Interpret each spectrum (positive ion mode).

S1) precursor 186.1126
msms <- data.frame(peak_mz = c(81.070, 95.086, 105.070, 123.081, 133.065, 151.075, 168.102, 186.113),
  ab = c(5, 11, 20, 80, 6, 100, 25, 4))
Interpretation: The ion is C9H16NO3+. (p = 1.00). RT 3.1 min.
Peak assignments: m/z 81.070 C6H9+; m/z 95.086 C7H11+ loss of C2H5NO3; m/z 105.070 C8H9+ loss of CH7NO3; m/z 123.081 C8H11O+ loss of CH5NO2; m/z 133.065 C9H9O+ loss of 2 H2O + NH3; m/z 151.075 C9H11O2+ loss of H2O + NH3; m/z 168.102 C9H14NO2+ loss of H2O; m/z 186.113 precursor

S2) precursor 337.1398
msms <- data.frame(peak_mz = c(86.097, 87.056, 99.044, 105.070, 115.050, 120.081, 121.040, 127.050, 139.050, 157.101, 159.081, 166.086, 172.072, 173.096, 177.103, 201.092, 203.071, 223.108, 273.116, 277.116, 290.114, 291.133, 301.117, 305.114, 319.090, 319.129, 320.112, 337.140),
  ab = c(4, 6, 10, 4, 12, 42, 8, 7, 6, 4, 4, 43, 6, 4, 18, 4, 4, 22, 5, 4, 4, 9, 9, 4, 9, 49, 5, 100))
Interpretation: Likely formula C16H20N2O6 ([M+H]+, ion C16H21N2O6+). (p = 0.92). RT 3.2 min.
Peak assignments: m/z 86.097 C5H12N+; m/z 87.056 C3H7N2O+; m/z 99.044 C5H7O2+; m/z 105.070 C8H9+; m/z 115.050 C4H7N2O2+; m/z 120.081 C8H10N+; m/z 121.040 C6H5N2O+; m/z 127.050 C5H7N2O2+; m/z 139.050 C6H7N2O2+; m/z 157.101 C12H13+; m/z 159.081 C11H11O+; m/z 166.086 C9H12NO2+; m/z 173.096 C12H13O+; m/z 177.103 C10H13N2O+; m/z 201.092 C13H13O2+; m/z 203.071 C12H11O3+; m/z 223.108 C11H15N2O3+; m/z 291.133 C15H19N2O4+ loss of CH2O2; m/z 305.114 C15H17N2O5+ loss of CH4O; m/z 319.129 C16H19N2O5+ loss of H2O; m/z 320.112 C16H18NO6+ loss of NH3; m/z 337.140 precursor

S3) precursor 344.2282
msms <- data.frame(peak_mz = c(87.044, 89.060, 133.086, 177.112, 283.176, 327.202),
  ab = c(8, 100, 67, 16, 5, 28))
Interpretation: heptaethylene glycol, OCCOCCOCCOCCOCCOCCOCCO; C14H30O8, [M+NH4]+. No standard was run. (p = 0.95). RT 3.2 min.
Possible structures for C14H30O8 [M+NH4]+ (probability): heptaethylene glycol, OCCOCCOCCOCCOCCOCCOCCO (0.95); not listed (0.05)
Peak assignments: m/z 87.044 C4H7O2+; m/z 89.060 C4H9O2+; m/z 133.086 C6H13O3+; m/z 177.112 C8H17O4+; m/z 283.176 C12H27O7+ loss of C2H7NO; m/z 327.202 C14H31O8+ loss of NH3

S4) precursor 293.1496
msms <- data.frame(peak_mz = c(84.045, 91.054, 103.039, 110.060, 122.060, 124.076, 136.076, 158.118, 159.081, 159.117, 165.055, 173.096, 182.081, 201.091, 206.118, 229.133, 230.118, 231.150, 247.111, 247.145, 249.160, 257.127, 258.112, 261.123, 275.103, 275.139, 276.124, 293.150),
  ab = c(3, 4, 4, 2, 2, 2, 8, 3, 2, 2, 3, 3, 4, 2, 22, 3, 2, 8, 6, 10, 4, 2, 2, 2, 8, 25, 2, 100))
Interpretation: The ion is C15H21N2O4+. (p = 0.99). RT 3.3 min.
Possible structures for C15H20N2O4 [M+H]+ (probability): Epiderstatin, CC1CC(C)C(O)=NC1=CC(=O)CC1CC(=O)N=C(O)C1 (0.06); Bripiodionen, CC(C)C1OC(=C2C(=O)C(CC(N)=O)N=C2O)C=CC1C (0.05); not listed (0.89)
Peak assignments: m/z 84.045 C4H6NO+; m/z 91.054 C7H7+; m/z 103.039 C4H7O3+; m/z 110.060 C6H8NO+; m/z 122.060 C7H8NO+; m/z 124.076 C7H10NO+; m/z 136.076 C8H10NO+; m/z 158.118 C8H16NO2+; m/z 159.081 C11H11O+; m/z 159.117 C12H15+; m/z 165.055 C9H9O3+; m/z 173.096 C12H13O+; m/z 182.081 C9H12NO3+; m/z 201.091 C13H13O2+ loss of C2H8N2O2; m/z 206.118 C12H16NO2+ loss of C3H5NO2; m/z 229.133 C14H17N2O+ loss of CH2O2 + H2O; m/z 230.118 C14H16NO2+ loss of CH5NO2; m/z 231.150 C14H19N2O+ loss of CH2O3; m/z 249.160 C14H21N2O2+ loss of CO2; m/z 258.112 C15H16NO3+ loss of H2O + NH3; m/z 261.123 C14H17N2O3+ loss of CH4O; m/z 275.139 C15H19N2O3+ loss of H2O; m/z 276.124 C15H18NO4+ loss of NH3; m/z 293.150 precursor

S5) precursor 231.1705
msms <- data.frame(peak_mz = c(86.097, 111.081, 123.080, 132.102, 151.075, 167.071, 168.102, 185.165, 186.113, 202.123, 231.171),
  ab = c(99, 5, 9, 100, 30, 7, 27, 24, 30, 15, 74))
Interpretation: Likely formula C11H22N2O3 ([M+H]+, ion C11H23N2O3+). Likely class: Carboxylic acids and derivatives. (p = 0.92). RT 3.1 min.
Possible structures for C11H22N2O3 [M+H]+ (probability): Valylleucine, CC(C)CC(NC(=O)C(N)C(C)C)C(=O)O (0.19); ValylIsoleucine, CCC(C)C(NC(=O)C(N)C(C)C)C(=O)O (0.17); not listed (0.64)
Peak assignments: m/z 86.097 C5H12N+; m/z 111.081 C7H11O+; m/z 123.080 C8H11O+; m/z 132.102 C6H14NO2+ loss of C5H9NO; m/z 168.102 C9H14NO2+ loss of C2H9NO; m/z 185.165 C10H21N2O+ loss of CH2O2; m/z 186.113 C9H16NO3+ loss of C2H7N; m/z 231.171 precursor

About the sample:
Source given for the study: environmental samples
Instrument: Q Exactive
Material: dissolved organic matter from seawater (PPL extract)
Extract: solid phase extraction (PPL), methanol
Method: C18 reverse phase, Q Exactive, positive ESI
Title: Lab ETNP 2017 and 2018
